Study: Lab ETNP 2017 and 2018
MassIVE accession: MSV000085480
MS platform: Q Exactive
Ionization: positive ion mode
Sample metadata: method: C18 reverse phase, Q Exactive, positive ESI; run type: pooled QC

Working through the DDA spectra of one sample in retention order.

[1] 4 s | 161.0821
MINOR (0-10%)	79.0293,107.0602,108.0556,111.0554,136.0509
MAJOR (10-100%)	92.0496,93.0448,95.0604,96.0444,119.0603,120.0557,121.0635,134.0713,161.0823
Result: Composition C8H9N4+; not identified further.
Peak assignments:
- 161.0823 C8H9N4+ (precursor)
- 134.0713 C7H8N3+
- 121.0635 C6H7N3+•
- 120.0557 C6H6N3+
- 119.0603 C7H7N2+
- 108.0556 C5H6N3+
- 107.0602 C6H7N2+
- 95.0604 C5H7N2+
- 93.0448 C5H5N2+
- 92.0496 C6H6N+
- 79.0293 C4H3N2+

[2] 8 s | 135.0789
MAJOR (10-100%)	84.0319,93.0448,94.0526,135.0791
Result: Unknown.

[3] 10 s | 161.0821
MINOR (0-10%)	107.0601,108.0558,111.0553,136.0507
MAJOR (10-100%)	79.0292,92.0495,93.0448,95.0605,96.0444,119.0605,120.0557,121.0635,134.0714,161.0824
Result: Composition C8H9N4+; not identified further.
Peak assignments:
- 161.0824 C8H9N4+ (precursor)
- 134.0714 C7H8N3+
- 121.0635 C6H7N3+•
- 120.0557 C6H6N3+
- 119.0605 C7H7N2+
- 108.0558 C5H6N3+
- 107.0601 C6H7N2+
- 95.0605 C5H7N2+
- 93.0448 C5H5N2+
- 92.0495 C6H6N+
- 79.0292 C4H3N2+

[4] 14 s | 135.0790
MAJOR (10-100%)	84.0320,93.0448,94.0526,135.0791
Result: Not annotated.

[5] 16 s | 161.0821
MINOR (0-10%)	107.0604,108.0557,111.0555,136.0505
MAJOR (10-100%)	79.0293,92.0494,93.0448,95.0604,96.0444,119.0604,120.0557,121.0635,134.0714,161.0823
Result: Composition C8H9N4+; not identified further.
Peak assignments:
- 161.0823 C8H9N4+ (precursor)
- 134.0714 C7H8N3+
- 121.0635 C6H7N3+•
- 120.0557 C6H6N3+
- 119.0604 C7H7N2+
- 108.0557 C5H6N3+
- 107.0604 C6H7N2+
- 95.0604 C5H7N2+
- 93.0448 C5H5N2+
- 92.0494 C6H6N+
- 79.0293 C4H3N2+

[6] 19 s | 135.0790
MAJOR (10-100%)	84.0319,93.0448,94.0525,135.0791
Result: Not annotated.

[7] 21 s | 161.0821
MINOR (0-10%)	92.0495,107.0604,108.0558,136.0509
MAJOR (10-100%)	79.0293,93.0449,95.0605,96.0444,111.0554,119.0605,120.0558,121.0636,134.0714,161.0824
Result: Composition C8H9N4+; not identified further.
Peak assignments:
- 161.0824 C8H9N4+ (precursor)
- 134.0714 C7H8N3+
- 121.0636 C6H7N3+•
- 120.0558 C6H6N3+
- 119.0605 C7H7N2+
- 108.0558 C5H6N3+
- 107.0604 C6H7N2+
- 95.0605 C5H7N2+
- 93.0449 C5H5N2+
- 92.0495 C6H6N+
- 79.0293 C4H3N2+

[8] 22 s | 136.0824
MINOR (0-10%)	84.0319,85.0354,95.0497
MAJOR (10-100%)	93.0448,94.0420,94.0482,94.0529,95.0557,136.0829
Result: No confident match or formula.

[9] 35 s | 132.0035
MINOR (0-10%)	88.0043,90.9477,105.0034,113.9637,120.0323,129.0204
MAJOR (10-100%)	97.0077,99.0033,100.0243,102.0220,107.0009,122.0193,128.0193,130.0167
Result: Unknown.

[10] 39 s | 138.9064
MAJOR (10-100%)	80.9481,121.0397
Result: Not annotated.

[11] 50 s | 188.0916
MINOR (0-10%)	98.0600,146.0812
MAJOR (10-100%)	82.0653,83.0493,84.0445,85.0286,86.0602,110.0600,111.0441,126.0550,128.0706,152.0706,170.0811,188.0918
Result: Composition C8H14NO4+; not identified further. Class: Organooxygen compounds.
Peak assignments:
- 188.0918 C8H14NO4+ (precursor)
- 170.0811 C8H12NO3+
- 152.0706 C8H10NO2+
- 146.0812 C6H12NO3+
- 128.0706 C6H10NO2+
- 126.0550 C6H8NO2+
- 111.0441 C6H7O2+
- 110.0600 C6H8NO+
- 98.0600 C5H8NO+
- 86.0602 C4H8NO+
- 85.0286 C4H5O2+
- 84.0445 C4H6NO+
- 83.0493 C5H7O+
- 82.0653 C5H8N+

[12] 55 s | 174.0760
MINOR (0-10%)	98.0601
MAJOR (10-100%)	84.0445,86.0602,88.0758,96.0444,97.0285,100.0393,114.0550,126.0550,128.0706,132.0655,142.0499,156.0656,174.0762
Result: C7H12NO4+; most likely C7H11NO4 as [M+H]+. No structure assigned.
Peak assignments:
- 174.0762 C7H12NO4+ (precursor)
- 156.0656 C7H10NO3+
- 142.0499 C6H8NO3+
- 132.0655 C5H10NO3+
- 128.0706 C6H10NO2+
- 126.0550 C6H8NO2+
- 114.0550 C5H8NO2+
- 100.0393 C4H6NO2+
- 98.0601 C5H8NO+
- 97.0285 C5H5O2+
- 96.0444 C5H6NO+
- 88.0758 C4H10NO+
- 86.0602 C4H8NO+
- 84.0445 C4H6NO+

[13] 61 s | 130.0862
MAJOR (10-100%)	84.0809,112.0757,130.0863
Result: C6H12NO2+; most likely C6H11NO2 as [M+H]+. No structure assigned. Class: Pyrrolidines.
Peak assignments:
- 130.0863 C6H12NO2+ (precursor)
- 112.0757 C6H10NO+
- 84.0809 C5H10N+
Chance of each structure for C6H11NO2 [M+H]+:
- 1-(2-Hydroxyethyl)pyrrolidin-2-one, O=C1CCCN1CCO: 49%
- something else: 51%

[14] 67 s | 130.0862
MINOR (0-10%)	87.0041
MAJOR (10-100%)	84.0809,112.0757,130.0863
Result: C6H12NO2+; most likely C6H11NO2 as [M+H]+. No structure assigned. Class: Pyrrolidines.
Peak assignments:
- 130.0863 C6H12NO2+ (precursor)
- 112.0757 C6H10NO+
- 84.0809 C5H10N+
Chance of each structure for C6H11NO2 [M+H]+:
- 1-(2-Hydroxyethyl)pyrrolidin-2-one, O=C1CCCN1CCO: 48%
- something else: 52%

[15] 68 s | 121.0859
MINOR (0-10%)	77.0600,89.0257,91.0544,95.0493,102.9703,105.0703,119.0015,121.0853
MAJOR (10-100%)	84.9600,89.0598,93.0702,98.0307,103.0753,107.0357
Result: Composition C5H13O3+; not identified further. This ion alone may not settle the call.
Peak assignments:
- 121.0853 C5H13O3+ (precursor)
- 103.0753 C5H11O2+
- 89.0598 C4H9O2+
- 77.0600 C3H9O2+

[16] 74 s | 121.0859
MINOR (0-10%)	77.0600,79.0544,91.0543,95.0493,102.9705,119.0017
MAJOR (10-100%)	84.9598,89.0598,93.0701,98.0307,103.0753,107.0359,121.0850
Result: Composition C5H13O3+; not identified further. This ion alone may not settle the call.
Peak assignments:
- 121.0850 C5H13O3+ (precursor)
- 103.0753 C5H11O2+
- 89.0598 C4H9O2+
- 77.0600 C3H9O2+

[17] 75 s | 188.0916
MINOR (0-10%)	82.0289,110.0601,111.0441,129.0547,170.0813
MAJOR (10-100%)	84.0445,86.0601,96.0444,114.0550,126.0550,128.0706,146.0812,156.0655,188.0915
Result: Composition C8H14NO4+; not identified further. Class: Organooxygen compounds.
Peak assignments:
- 188.0915 C8H14NO4+ (precursor)
- 170.0813 C8H12NO3+
- 156.0655 C7H10NO3+
- 146.0812 C6H12NO3+
- 129.0547 C6H9O3+
- 128.0706 C6H10NO2+
- 126.0550 C6H8NO2+
- 114.0550 C5H8NO2+
- 111.0441 C6H7O2+
- 110.0601 C6H8NO+
- 96.0444 C5H6NO+
- 86.0601 C4H8NO+
- 84.0445 C4H6NO+
- 82.0289 C4H4NO+

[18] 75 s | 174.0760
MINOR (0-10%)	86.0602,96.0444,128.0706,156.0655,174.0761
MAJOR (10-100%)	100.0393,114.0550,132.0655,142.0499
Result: C7H12NO4+; most likely C7H11NO4 as [M+H]+. No structure assigned.
Peak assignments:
- 174.0761 C7H12NO4+ (precursor)
- 156.0655 C7H10NO3+
- 142.0499 C6H8NO3+
- 132.0655 C5H10NO3+
- 128.0706 C6H10NO2+
- 114.0550 C5H8NO2+
- 100.0393 C4H6NO2+
- 96.0444 C5H6NO+
- 86.0602 C4H8NO+

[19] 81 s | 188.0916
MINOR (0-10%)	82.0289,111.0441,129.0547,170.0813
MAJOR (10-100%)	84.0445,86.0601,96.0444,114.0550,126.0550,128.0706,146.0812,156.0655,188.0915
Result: Composition C8H14NO4+; not identified further. Class: Organooxygen compounds.
Peak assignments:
- 188.0915 C8H14NO4+ (precursor)
- 170.0813 C8H12NO3+
- 156.0655 C7H10NO3+
- 146.0812 C6H12NO3+
- 129.0547 C6H9O3+
- 128.0706 C6H10NO2+
- 126.0550 C6H8NO2+
- 114.0550 C5H8NO2+
- 111.0441 C6H7O2+
- 96.0444 C5H6NO+
- 86.0601 C4H8NO+
- 84.0445 C4H6NO+
- 82.0289 C4H4NO+

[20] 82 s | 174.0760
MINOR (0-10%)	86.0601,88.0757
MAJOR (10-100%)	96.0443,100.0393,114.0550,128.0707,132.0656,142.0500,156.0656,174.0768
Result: C7H12NO4+; most likely C7H11NO4 as [M+H]+. No structure assigned.
Peak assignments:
- 174.0768 C7H12NO4+ (precursor)
- 156.0656 C7H10NO3+
- 142.0500 C6H8NO3+
- 132.0656 C5H10NO3+
- 128.0707 C6H10NO2+
- 114.0550 C5H8NO2+
- 100.0393 C4H6NO2+
- 96.0443 C5H6NO+
- 88.0757 C4H10NO+
- 86.0601 C4H8NO+

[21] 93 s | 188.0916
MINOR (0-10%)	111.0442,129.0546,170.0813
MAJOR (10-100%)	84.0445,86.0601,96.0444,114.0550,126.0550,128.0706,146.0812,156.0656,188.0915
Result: Composition C8H14NO4+; not identified further. Class: Organooxygen compounds.
Peak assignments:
- 188.0915 C8H14NO4+ (precursor)
- 170.0813 C8H12NO3+
- 156.0656 C7H10NO3+
- 146.0812 C6H12NO3+
- 129.0546 C6H9O3+
- 128.0706 C6H10NO2+
- 126.0550 C6H8NO2+
- 114.0550 C5H8NO2+
- 111.0442 C6H7O2+
- 96.0444 C5H6NO+
- 86.0601 C4H8NO+
- 84.0445 C4H6NO+

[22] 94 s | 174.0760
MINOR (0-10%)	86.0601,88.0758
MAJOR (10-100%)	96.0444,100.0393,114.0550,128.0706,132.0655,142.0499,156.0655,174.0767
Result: C7H12NO4+; most likely C7H11NO4 as [M+H]+. No structure assigned. Class: Carboxylic acids and derivatives.
Peak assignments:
- 174.0767 C7H12NO4+ (precursor)
- 156.0655 C7H10NO3+
- 142.0499 C6H8NO3+
- 132.0655 C5H10NO3+
- 128.0706 C6H10NO2+
- 114.0550 C5H8NO2+
- 100.0393 C4H6NO2+
- 96.0444 C5H6NO+
- 88.0758 C4H10NO+
- 86.0601 C4H8NO+

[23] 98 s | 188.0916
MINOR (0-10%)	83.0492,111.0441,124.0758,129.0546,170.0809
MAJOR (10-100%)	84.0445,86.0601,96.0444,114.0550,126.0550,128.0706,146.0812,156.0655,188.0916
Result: Composition C8H14NO4+; not identified further. Class: Organooxygen compounds.
Peak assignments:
- 188.0916 C8H14NO4+ (precursor)
- 170.0809 C8H12NO3+
- 156.0655 C7H10NO3+
- 146.0812 C6H12NO3+
- 129.0546 C6H9O3+
- 128.0706 C6H10NO2+
- 126.0550 C6H8NO2+
- 124.0758 C7H10NO+
- 114.0550 C5H8NO2+
- 111.0441 C6H7O2+
- 96.0444 C5H6NO+
- 86.0601 C4H8NO+
- 84.0445 C4H6NO+
- 83.0492 C5H7O+

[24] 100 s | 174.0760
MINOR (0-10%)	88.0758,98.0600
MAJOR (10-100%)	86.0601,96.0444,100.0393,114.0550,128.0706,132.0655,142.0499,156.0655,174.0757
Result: C7H12NO4+; most likely C7H11NO4 as [M+H]+. No structure assigned. Class: Carboxylic acids and derivatives.
Peak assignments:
- 174.0757 C7H12NO4+ (precursor)
- 156.0655 C7H10NO3+
- 142.0499 C6H8NO3+
- 132.0655 C5H10NO3+
- 128.0706 C6H10NO2+
- 114.0550 C5H8NO2+
- 100.0393 C4H6NO2+
- 98.0600 C5H8NO+
- 96.0444 C5H6NO+
- 88.0758 C4H10NO+
- 86.0601 C4H8NO+

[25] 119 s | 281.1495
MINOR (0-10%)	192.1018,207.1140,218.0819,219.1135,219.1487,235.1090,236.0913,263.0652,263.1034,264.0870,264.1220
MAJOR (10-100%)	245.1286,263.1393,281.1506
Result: Composition C14H21N2O4+; not identified further.
Peak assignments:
- 281.1506 C14H21N2O4+ (precursor)
- 264.1220 C14H18NO4+
- 263.1393 C14H19N2O3+
- 245.1286 C14H17N2O2+
- 236.0913 C12H14NO4+
- 219.1487 C13H19N2O+
- 219.1135 C12H15N2O2+
- 218.0819 C12H12NO3+
- 192.1018 C11H14NO2+
Chance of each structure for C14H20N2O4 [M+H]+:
- NCCCC(NC(Cc1ccccc1)C(=O)O)C(=O)O: 16%
- 2,5-bis(propylamino)terephthalic acid, CCCNc1cc(C(=O)O)c(NCCC)cc1C(=O)O: 9%
- something else: 75%

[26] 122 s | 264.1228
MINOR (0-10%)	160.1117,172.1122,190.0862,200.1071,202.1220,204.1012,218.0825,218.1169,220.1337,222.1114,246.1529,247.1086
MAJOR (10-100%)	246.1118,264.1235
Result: C14H18NO4+; most likely C14H17NO4 as [M+H]+. No structure assigned.
Peak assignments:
- 264.1235 C14H18NO4+ (precursor)
- 246.1118 C14H16NO3+
- 220.1337 C13H18NO2+
- 218.1169 C13H16NO2+
- 204.1012 C12H14NO2+
- 202.1220 C13H16NO+
- 200.1071 C13H14NO+
- 190.0862 C11H12NO2+
- 172.1122 C12H14N+
- 160.1117 C11H14N+

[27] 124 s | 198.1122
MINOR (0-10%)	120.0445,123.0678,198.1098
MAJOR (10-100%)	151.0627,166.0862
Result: C10H16NO3+; most likely C10H15NO3 as [M+H]+. No structure assigned.
Peak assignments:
- 166.0862 C9H12NO2+
- 151.0627 C8H9NO2+•
- 120.0445 C7H6NO+

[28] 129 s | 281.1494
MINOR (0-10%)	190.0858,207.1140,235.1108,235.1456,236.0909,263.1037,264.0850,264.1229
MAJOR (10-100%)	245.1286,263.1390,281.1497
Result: Composition C14H21N2O4+; not identified further.
Peak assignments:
- 281.1497 C14H21N2O4+ (precursor)
- 264.1229 C14H18NO4+
- 263.1390 C14H19N2O3+
- 245.1286 C14H17N2O2+
- 236.0909 C12H14NO4+
- 190.0858 C11H12NO2+
Chance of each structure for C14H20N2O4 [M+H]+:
- NCCCC(NC(Cc1ccccc1)C(=O)O)C(=O)O: 16%
- 2,5-bis(propylamino)terephthalic acid, CCCNc1cc(C(=O)O)c(NCCC)cc1C(=O)O: 9%
- something else: 75%

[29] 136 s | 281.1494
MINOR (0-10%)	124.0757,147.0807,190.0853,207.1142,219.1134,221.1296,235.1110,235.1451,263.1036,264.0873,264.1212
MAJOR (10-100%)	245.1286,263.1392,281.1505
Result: Composition C14H21N2O4+; not identified further.
Peak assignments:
- 281.1505 C14H21N2O4+ (precursor)
- 263.1392 C14H19N2O3+
- 245.1286 C14H17N2O2+
- 235.1451 C13H19N2O2+
- 219.1134 C12H15N2O2+
- 190.0853 C11H12NO2+
- 147.0807 C10H11O+
- 124.0757 C7H10NO+
Chance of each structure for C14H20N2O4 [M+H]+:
- NCCCC(NC(Cc1ccccc1)C(=O)O)C(=O)O: 16%
- 2,5-bis(propylamino)terephthalic acid, CCCNc1cc(C(=O)O)c(NCCC)cc1C(=O)O: 9%
- something else: 75%

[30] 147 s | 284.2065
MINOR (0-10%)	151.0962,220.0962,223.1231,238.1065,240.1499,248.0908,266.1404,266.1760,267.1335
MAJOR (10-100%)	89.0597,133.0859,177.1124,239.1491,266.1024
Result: C12H30NO6+; most likely C12H26O6 as [M+NH4]+. No structure assigned. Class: Organooxygen compounds.
Peak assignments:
- 239.1491 C10H23O6+
- 151.0962 C6H15O4+
- 133.0859 C6H13O3+
- 89.0597 C4H9O2+
Chance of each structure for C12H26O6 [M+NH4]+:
- 3,6,9,12,15-Pentaoxaheptadecan-1-ol, CCOCCOCCOCCOCCOCCO: 41%
- something else: 59%

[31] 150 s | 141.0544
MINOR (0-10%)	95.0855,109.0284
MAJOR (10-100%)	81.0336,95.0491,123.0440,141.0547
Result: C7H9O3+; most likely C7H8O3 as [M+H]+. No structure assigned.
Peak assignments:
- 141.0547 C7H9O3+ (precursor)
- 123.0440 C7H7O2+
- 109.0284 C6H5O2+
- 95.0491 C6H7O+
- 81.0336 C5H5O+
Chance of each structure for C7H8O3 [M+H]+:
- 2-(2-oxopropyl)-2H-furan-5-one, CC(=O)CC1C=CC(=O)O1: 7%
- 4-(2-oxopropyl)-2H-furan-5-one, CC(=O)CC1=CCOC1=O: 5%
- 1-acetyl-3-oxabicyclo[3.1.0]hexan-2-one, CC(=O)C12CC1COC2=O: 4%
- 5-acetyl-5-methylfuran-2-one, CC(=O)C1(C)C=CC(=O)O1: 3%
- 4-acetyl-2,3-dihydropyran-6-one, CC(=O)C1=CC(=O)OCC1: 3%
- something else: 78%

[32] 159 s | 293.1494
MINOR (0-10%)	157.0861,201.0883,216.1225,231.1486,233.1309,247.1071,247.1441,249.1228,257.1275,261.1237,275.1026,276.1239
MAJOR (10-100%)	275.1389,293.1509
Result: Composition C15H21N2O4+; not identified further.
Peak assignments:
- 293.1509 C15H21N2O4+ (precursor)
- 276.1239 C15H18NO4+
- 275.1389 C15H19N2O3+
- 261.1237 C14H17N2O3+
- 257.1275 C15H17N2O2+
- 249.1228 C13H17N2O3+
- 247.1441 C14H19N2O2+
- 247.1071 C13H15N2O3+
- 231.1486 C14H19N2O+
- 216.1225 C10H18NO4+
- 157.0861 C8H13O3+

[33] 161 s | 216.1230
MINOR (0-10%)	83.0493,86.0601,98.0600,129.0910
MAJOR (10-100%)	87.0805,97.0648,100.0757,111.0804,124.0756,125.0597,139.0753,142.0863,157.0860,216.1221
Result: Composition C10H18NO4+; not identified further.
Peak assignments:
- 216.1221 C10H18NO4+ (precursor)
- 157.0860 C8H13O3+
- 142.0863 C7H12NO2+
- 139.0753 C8H11O2+
- 129.0910 C7H13O2+
- 125.0597 C7H9O2+
- 124.0756 C7H10NO+
- 111.0804 C7H11O+
- 100.0757 C5H10NO+
- 98.0600 C5H8NO+
- 97.0648 C6H9O+
- 87.0805 C5H11O+
- 86.0601 C4H8NO+
- 83.0493 C5H7O+
